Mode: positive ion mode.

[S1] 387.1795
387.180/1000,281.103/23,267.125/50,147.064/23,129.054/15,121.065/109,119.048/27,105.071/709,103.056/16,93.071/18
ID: Likely formula C22H26O6 ([M+H]+, ion C22H27O6+). Confidence 0.90. Retention 0.6 min.
Candidates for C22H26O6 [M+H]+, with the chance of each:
  Cc1ccc(C2OC3COC(c4ccc(C)cc4)OC3C(C(O)CO)O2)cc1 (0.51)
  Cc1ccc(C2OCC(C3OC(c4ccc(C)cc4)OC3C(O)CO)O2)cc1 (0.05)
  Cc1ccc(C2OCC(C(O)C(O)C3COC(c4ccc(C)cc4)O3)O2)cc1 (0.04)
  other (0.40)
Peaks:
  105.071 = C8H9+
  121.065 = C8H9O+
  387.180 = precursor

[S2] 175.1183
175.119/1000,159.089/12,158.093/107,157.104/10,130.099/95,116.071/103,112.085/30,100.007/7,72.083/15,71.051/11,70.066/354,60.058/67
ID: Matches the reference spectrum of Arginine. Formula C6H14N4O2, ion [M+H]+, structure O=C(O)C(N)CCCNC(=N)N. Retention 0.9 min.
Peaks:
  70.066 = C4H8N+ (C2H7N3O2 lost)
  116.071 = C5H10NO2+ from *CCCC(N)C(=O)O
  175.119 = precursor

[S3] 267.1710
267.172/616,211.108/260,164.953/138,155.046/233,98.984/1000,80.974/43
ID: C12H27O4P, seen as [M+H]+; assigned to Tributyl phosphate, CCCCOP(=O)(OCCCC)OCCCC. Likely class: Organic phosphoric acids and derivatives. Confidence 0.92. Retention 1.2 min.
Candidates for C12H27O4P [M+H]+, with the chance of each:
  Tributyl phosphate, CCCCOP(=O)(OCCCC)OCCCC (0.92)
  other (0.08)
Peaks:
  80.974 = H2O3P+ (C12H26O lost)
  98.984 = H4O4P+ (C12H24 lost)
  155.046 = C4H12O4P+ (C8H16 lost)
  211.108 = C8H20O4P+ from *OP(=O)(OCCCC)OCCCC
  267.172 = precursor

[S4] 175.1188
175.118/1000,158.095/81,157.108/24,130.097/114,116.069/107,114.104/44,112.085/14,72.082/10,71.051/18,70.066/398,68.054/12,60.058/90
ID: Arginine, C6H14N4O2, [M+H]+, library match (level 2). SMILES N=C(N)NCCCC(N)C(=O)O. Retention 1.2 min.
Peaks:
  130.097 = C5H12N3O+ (CH3NO lost)
  157.108 = C6H13N4O+ (H2O lost)
  175.118 = precursor

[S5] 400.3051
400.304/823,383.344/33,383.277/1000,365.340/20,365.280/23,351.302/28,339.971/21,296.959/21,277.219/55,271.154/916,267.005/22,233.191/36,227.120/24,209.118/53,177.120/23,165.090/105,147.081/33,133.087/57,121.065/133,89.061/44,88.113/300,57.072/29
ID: Composition C22H42NO5+; not identified further. Likely class: Benzene and substituted derivatives. Confidence 1.00. Retention 1.3 min.
Peaks:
  121.065 = C8H9O+
  165.090 = C10H13O2+
  209.118 = C12H17O3+ (C10H25NO2 lost)
  271.154 = C14H23O5+ (C8H19N lost)
  383.277 = C22H39O5+ (NH3 lost)
  400.304 = precursor

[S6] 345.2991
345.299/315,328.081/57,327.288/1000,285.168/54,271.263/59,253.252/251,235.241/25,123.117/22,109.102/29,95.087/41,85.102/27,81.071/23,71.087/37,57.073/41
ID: Composition C20H41O4+; not identified further. Likely class: Glycerolipids. Confidence 1.00. Retention 3.2 min.
Peaks:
  253.252 = C17H33O+ (C3H8O3 lost)
  271.263 = C17H35O2+ (C3H6O2 lost)
  327.288 = C20H39O3+ (H2O lost)
  345.299 = precursor

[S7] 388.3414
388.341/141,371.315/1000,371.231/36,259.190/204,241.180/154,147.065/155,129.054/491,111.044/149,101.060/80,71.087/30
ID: Composition C22H46NO4+; not identified further. Likely class: Fatty Acyls. Confidence 1.00. Retention 3.7 min.
Peaks:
  101.060 = C5H9O2+
  111.044 = C6H7O2+
  129.054 = C6H9O3+
  147.065 = C6H11O4+
  259.190 = C14H27O4+ (C8H19N lost)
  371.315 = C22H43O4+ (NH3 lost)
  388.341 = precursor

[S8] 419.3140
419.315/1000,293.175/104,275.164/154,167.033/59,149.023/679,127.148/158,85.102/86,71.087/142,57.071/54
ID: Composition C26H43O4+; not identified further. Likely class: Benzene and substituted derivatives. Confidence 0.99. Retention 4.6 min.
Peaks:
  85.102 = C6H13+
  127.148 = C9H19+
  149.023 = C8H5O3+
  167.033 = C8H7O4+
  275.164 = C17H23O3+ (C9H20O lost)
  293.175 = C17H25O4+ (C9H18 lost)
  419.315 = precursor

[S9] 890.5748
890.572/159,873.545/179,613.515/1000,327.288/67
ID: Likely formula C46H81O13P ([M+NH4]+, ion C46H85NO13P+). Likely class: Glycerophospholipids. Confidence 0.99. Retention 5.5 min.
Peaks:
  327.288 = C20H39O3+
  613.515 = C40H69O4+
  873.545 = C46H82O13P+ (NH3 lost)
  890.572 = precursor

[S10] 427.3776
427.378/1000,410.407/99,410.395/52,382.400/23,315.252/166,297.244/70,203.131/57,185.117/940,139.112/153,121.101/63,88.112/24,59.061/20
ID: Likely formula C26H50O4 ([M+H]+, ion C26H51O4+). Likely class: Fatty Acyls. Confidence 0.99. Retention 5.7 min.
Candidates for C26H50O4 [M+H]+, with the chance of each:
  Dioctyl sebacate, CCCCCCCCOC(=O)CCCCCCCCC(=O)OCCCCCCCC (0.30)
  bis (2ethylhexyl) sebacate, CCCCC(CC)COC(=O)CCCCCCCCC(=O)OCC(CC)CCCC (0.14)
  bis(6-methylheptyl) decanedioate, CC(C)CCCCCOC(=O)CCCCCCCCC(=O)OCCCCCC(C)C (0.04)
  other (0.52)
Peaks:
  121.101 = C9H13+
  139.112 = C9H15O+
  185.117 = C10H17O3+
  297.244 = C18H33O3+ (C8H18O lost)
  315.252 = C18H35O4+ (C8H16 lost)
  427.378 = precursor

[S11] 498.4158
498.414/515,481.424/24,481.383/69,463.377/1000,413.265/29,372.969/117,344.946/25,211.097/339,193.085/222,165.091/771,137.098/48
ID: Likely formula C29H52O5 ([M+NH4]+, ion C29H56NO5+). Confidence 0.98. Retention 5.7 min.
Peaks:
  165.091 = C10H13O2+
  193.085 = C11H13O3+
  211.097 = C11H15O4+
  463.377 = C29H51O4+ (H2O + NH3 lost)
  498.414 = precursor

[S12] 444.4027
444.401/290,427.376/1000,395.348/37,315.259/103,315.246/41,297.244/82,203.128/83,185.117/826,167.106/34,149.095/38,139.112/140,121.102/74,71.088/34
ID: Likely formula C26H50O4 ([M+NH4]+, ion C26H54NO4+). Likely class: Fatty Acyls. Confidence 0.99. Retention 5.8 min.
Candidates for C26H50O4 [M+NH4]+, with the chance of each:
  Dioctyl sebacate, CCCCCCCCOC(=O)CCCCCCCCC(=O)OCCCCCCCC (0.30)
  bis (2ethylhexyl) sebacate, CCCCC(CC)COC(=O)CCCCCCCCC(=O)OCC(CC)CCCC (0.09)
  bis(6-methylheptyl) decanedioate, CC(C)CCCCCOC(=O)CCCCCCCCC(=O)OCCCCCC(C)C (0.07)
  other (0.54)
Peaks:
  139.112 = C9H15O+
  185.117 = C10H17O3+
  203.128 = C10H19O4+
  427.376 = C26H51O4+ (NH3 lost)
  444.401 = precursor

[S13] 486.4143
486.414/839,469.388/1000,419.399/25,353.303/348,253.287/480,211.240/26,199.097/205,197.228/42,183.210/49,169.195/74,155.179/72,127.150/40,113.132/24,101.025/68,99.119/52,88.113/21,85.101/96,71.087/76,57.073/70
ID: Likely formula C28H52O5 ([M+NH4]+, ion C28H56NO5+). Confidence 0.97. Retention 5.8 min.
Peaks:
  85.101 = C6H13+
  155.179 = C11H23+
  169.195 = C12H25+
  183.210 = C13H27+
  199.097 = C10H15O4+
  253.287 = C18H37+
  353.303 = C22H41O3+ (C6H15NO2 lost)
  469.388 = C28H53O5+ (NH3 lost)
  486.414 = precursor

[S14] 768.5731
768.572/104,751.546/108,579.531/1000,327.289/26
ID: PG 34:0, C40H79O10P, [M+NH4]+; phosphatidylglycerol (or its isomer BMP) by its class-specific fragments. Retention 6.3 min.
Peaks:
  579.531 = C37H71O4+ (C3H12NO6P lost)
  751.546 = C40H80O10P+ (NH3 lost)
  768.572 = precursor

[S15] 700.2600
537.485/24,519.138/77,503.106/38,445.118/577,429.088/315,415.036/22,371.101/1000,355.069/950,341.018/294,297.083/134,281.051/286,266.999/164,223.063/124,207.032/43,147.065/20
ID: Unknown. Retention 6.8 min.

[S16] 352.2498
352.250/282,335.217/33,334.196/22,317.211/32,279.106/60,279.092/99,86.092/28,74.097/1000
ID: Composition C20H34NO4+; not identified further. Confidence 0.97. Retention 7.0 min.
Peaks:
  74.097 = C4H12N+
  352.250 = precursor

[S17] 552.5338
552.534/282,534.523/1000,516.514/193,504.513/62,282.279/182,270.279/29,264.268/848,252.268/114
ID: [M+H]+ of Cer 18:1;O2/17:0, C35H69NO3 (rule-based lipid annotation). Double-bond positions are not determined. Retention 7.1 min.
Peaks:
  252.268 = C17H34N+
  264.268 = C18H34N+
  282.279 = C18H36NO+
  504.513 = C34H66NO+ (CH4O2 lost)
  516.514 = C35H66NO+ (2 H2O lost)
  534.523 = C35H68NO2+ (H2O lost)
  552.534 = precursor

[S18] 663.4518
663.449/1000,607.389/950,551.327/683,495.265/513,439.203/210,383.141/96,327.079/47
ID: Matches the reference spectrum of Tris(2,4-di-tert-butylphenyl)phosphate. Formula C42H63O4P, ion [M+H]+, structure CC(C)(C)c1ccc(OP(=O)(Oc2ccc(C(C)(C)C)cc2C(C)(C)C)Oc2ccc(C(C)(C)C)cc2C(C)(C)C)c(C(C)(C)C)c1. Retention 7.6 min.
Peaks:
  383.141 = C22H24O4P+
  439.203 = C26H32O4P+
  495.265 = C30H40O4P+ (C12H24 lost)
  551.327 = C34H48O4P+ (C8H16 lost)
  607.389 = C38H56O4P+ (C4H8 lost)
  663.449 = precursor

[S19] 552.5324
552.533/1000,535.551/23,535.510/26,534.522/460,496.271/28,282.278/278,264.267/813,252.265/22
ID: Level 3: Cer 18:1;O2/17:0 | C35H69NO3 | [M+H]+. Double-bond positions are not determined. Retention 7.9 min.
Peaks:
  264.267 = C18H34N+
  282.278 = C18H36NO+
  534.522 = C35H68NO2+ (H2O lost)
  552.533 = precursor

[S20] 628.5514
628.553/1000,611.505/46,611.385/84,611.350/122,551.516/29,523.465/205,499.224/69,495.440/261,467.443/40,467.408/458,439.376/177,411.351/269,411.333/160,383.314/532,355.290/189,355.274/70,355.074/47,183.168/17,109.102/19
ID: Composition C37H74NO6+; not identified further. Confidence 1.00. Retention 8.3 min.
Peaks:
  383.314 = C23H43O4+
  439.376 = C27H51O4+ (C10H23NO2 lost)
  467.408 = C29H55O4+ (C8H19NO2 lost)
  467.443 = C30H59O3+ (C7H15NO3 lost)
  495.440 = C31H59O4+ (C6H15NO2 lost)
  628.553 = precursor

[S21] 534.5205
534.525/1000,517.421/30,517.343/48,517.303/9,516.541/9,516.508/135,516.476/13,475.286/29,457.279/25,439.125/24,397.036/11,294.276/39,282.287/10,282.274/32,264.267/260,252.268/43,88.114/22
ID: ceramide; Cer 18:1;O2/17:0; C35H69NO3; [M+H-H2O]+. Retention 8.5 min.
Peaks:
  252.268 = C17H34N+
  264.267 = C18H34N+
  534.525 = precursor

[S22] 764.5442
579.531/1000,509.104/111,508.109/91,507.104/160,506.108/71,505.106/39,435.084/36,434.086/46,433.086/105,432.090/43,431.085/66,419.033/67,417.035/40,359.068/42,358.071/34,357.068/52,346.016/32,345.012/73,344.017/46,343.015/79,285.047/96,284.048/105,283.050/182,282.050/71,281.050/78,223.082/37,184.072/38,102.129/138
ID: phosphatidylserine; PS 34:0; C40H78NO10P; [M+H]+. Retention 8.5 min.
Peaks:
  102.129 = C6H16N+
  283.050 = C16H12O3P+
  579.531 = C37H71O4+ (C3H8NO6P lost)

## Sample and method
Run details: run type: standard; method: QTOF positive mode; material: lipid standards
Title: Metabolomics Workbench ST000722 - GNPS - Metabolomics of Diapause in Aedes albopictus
